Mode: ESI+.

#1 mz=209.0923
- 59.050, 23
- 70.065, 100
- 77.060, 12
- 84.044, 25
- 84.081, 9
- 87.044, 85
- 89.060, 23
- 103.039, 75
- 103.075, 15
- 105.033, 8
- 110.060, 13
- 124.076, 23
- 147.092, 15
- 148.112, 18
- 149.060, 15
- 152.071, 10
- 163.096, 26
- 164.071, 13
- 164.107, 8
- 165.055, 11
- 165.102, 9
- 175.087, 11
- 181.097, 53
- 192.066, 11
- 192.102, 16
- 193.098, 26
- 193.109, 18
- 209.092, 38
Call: Ion formula C10H13N2O3+; adduct and structure open. (p = 0.98). tR 0.6 min.
Ranked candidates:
  1,7-diazatricyclo[7.3.0.03,7]dodecane-2,6,8-trione, O=C1C2CCC(=O)N2C(=O)C2CCCN12 as [M+H]+: 28%
  3-methyl-1-(2-oxopiperidin-3-yl)pyrrole-2,5-dione, CC1=CC(=O)N(C2CCCNC2=O)C1=O as [M+H]+: 5%
  Cyclo(Pro-Glu), O=C(O)CCC1NC(=O)C2CCCN2C1=O as [M+H-H2O]+: 5%
  CC1=CC(N2C(=O)C(C)=CC2O)NC1=O as [M+H]+: 4%
  not listed: 58%
Peaks:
  59.050 = C3H7O+
  70.065 = C4H8N+
  77.060 = C3H9O2+
  84.044 = C4H6NO+
  84.081 = C5H10N+
  87.044 = C4H7O2+
  89.060 = C4H9O2+
  103.039 = C4H7O3+
  105.033 = C7H5O+
  110.060 = C6H8NO+ (loss of C4H5NO2)
  124.076 = C7H10NO+ (loss of C3H3NO2)
  147.092 = C9H11N2+ (loss of CH2O3)
  149.060 = C9H9O2+ (loss of CH4N2O)
  152.071 = C8H10NO2+ (loss of C2H3NO)
  164.071 = C9H10NO2+ (loss of CH3NO)
  165.055 = C9H9O3+ (loss of CH4N2)
  165.102 = C9H13N2O+ (loss of CO2)
  181.097 = C9H13N2O2+ (loss of CO)
  192.066 = C10H10NO3+ (loss of NH3)
  209.092 = C10H13N2O3+ precursor

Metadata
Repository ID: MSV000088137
